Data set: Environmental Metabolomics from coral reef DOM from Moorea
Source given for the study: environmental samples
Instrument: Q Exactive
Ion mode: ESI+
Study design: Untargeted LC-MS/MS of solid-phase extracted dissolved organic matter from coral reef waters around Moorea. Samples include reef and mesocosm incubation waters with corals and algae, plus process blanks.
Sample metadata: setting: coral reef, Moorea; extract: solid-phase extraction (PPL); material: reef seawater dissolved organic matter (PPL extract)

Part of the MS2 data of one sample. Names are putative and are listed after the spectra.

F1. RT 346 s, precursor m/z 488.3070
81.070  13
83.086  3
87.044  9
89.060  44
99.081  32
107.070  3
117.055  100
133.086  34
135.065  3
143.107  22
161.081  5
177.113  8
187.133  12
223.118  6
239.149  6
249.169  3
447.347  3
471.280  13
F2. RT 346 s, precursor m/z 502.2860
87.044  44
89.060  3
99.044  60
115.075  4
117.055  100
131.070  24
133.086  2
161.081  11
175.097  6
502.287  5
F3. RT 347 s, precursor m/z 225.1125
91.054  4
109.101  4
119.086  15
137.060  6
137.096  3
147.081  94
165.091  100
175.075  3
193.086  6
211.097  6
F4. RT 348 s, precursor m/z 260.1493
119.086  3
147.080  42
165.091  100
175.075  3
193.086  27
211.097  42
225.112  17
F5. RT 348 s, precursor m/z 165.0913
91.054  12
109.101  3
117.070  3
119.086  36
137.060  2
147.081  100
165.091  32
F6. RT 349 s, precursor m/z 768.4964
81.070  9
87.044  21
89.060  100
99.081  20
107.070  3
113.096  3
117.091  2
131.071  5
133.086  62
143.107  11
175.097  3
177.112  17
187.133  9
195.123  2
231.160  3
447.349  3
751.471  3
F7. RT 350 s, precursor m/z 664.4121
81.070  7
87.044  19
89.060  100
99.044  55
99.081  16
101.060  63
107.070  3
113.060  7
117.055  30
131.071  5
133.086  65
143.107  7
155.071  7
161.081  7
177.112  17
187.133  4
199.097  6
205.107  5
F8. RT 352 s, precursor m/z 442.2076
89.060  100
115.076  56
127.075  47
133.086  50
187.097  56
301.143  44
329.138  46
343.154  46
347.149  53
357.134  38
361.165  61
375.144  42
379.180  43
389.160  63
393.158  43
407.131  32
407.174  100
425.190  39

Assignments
F1 (488.3070): C21H46NO11+; most likely C21H42O11 as [M+NH4]+. No structure assigned.
Peak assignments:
  81.070 C6H9+
  87.044 C4H7O2+
  89.060 C4H9O2+
  99.081 C6H11O+
  117.055 C5H9O3+
  133.086 C6H13O3+
  143.107 C8H15O2+
  161.081 C7H13O4+
  177.113 C8H17O4+
  187.133 C10H19O3+
  223.118 C9H19O6+
  239.149 C10H23O6+
  471.280 C21H43O11+ loss of NH3
F2 (502.2860): C21H44NO12+; most likely C21H40O12 as [M+NH4]+. No structure assigned.
Possible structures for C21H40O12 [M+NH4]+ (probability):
  COC(=O)CCOCCOCCOCCOCCOCCOCCOCCOCCC(=O)O: 0.28
  COC(=O)CCOCCOCCOCCOCCOCCOCCOCCOCC(=O)OC: 0.14
  CC(=O)OCCOCCOCCOCCOCCOCCOCCOCCOCCC(=O)O: 0.06
  other: 0.52
Peak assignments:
  87.044 C4H7O2+
  99.044 C5H7O2+
  117.055 C5H9O3+
  131.070 C6H11O3+
  161.081 C7H13O4+
  175.097 C8H15O4+
  502.287 precursor
F3 (225.1125): The ion is C12H17O4+.
Peak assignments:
  119.086 C9H11+
  137.060 C8H9O2+ loss of C4H8O2
  147.081 C10H11O+ loss of C2H6O3
  165.091 C10H13O2+ loss of C2H4O2
  193.086 C11H13O3+ loss of CH4O
  211.097 C11H15O4+ loss of CH2
F4 (260.1493): The ion is C12H22NO5+.
Peak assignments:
  147.080 C10H11O+
  165.091 C10H13O2+ loss of C2H9NO3
  193.086 C11H13O3+ loss of CH9NO2
  211.097 C11H15O4+ loss of CH7NO
  225.112 C12H17O4+ loss of H2O + NH3
F5 (165.0913): The ion is C10H13O2+.
Peak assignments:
  91.054 C7H7+ loss of C3H6O2
  119.086 C9H11+ loss of CH2O2
  147.081 C10H11O+ loss of H2O
  165.091 precursor
F6 (768.4964): C34H74NO17+; most likely C34H70O17 as [M+NH4]+. No structure assigned. Class: Organooxygen compounds.
Possible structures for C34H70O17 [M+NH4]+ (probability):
  CCC(CO)(COCCOCCOCCOCCOCCOCCOCCO)COCCOCCOCCOCCOCCOCCOCCO (in silico): 0.07
  CCC(COCCOCCOCCOCCO)(COCCOCCOCCOCCOCCO)COCCOCCOCCOCCOCCO (in silico): 0.04
  other: 0.89
Peak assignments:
  81.070 C6H9+
  87.044 C4H7O2+
  89.060 C4H9O2+
  99.081 C6H11O+
  131.071 C6H11O3+
  133.086 C6H13O3+
  143.107 C8H15O2+
  177.112 C8H17O4+
  187.133 C10H19O3+
F7 (664.4121): C29H62NO15+; most likely C29H58O15 as [M+NH4]+. No structure assigned.
Peak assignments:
  81.070 C6H9+
  87.044 C4H7O2+
  89.060 C4H9O2+
  99.044 C5H7O2+
  99.081 C6H11O+
  101.060 C5H9O2+
  113.060 C6H9O2+
  117.055 C5H9O3+
  131.071 C6H11O3+
  133.086 C6H13O3+
  143.107 C8H15O2+
  155.071 C8H11O3+
  161.081 C7H13O4+
  177.112 C8H17O4+
  187.133 C10H19O3+
  199.097 C10H15O4+
  205.107 C9H17O5+
F8 (442.2076): C21H32NO9+; most likely C21H28O9 as [M+NH4]+. No structure assigned.
Peak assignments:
  89.060 C4H9O2+
  115.076 C6H11O2+
  127.075 C7H11O2+
  133.086 C6H13O3+
  187.097 C9H15O4+
  301.143 C18H21O4+
  329.138 C19H21O5+
  343.154 C20H23O5+ loss of CH9NO4
  347.149 C19H23O6+ loss of C2H9NO3
  357.134 C20H21O6+ loss of CH11NO3
  361.165 C20H25O6+ loss of CH7NO3
  375.144 C20H23O7+ loss of CH9NO2
  389.160 C21H25O7+ loss of 2 H2O + NH3
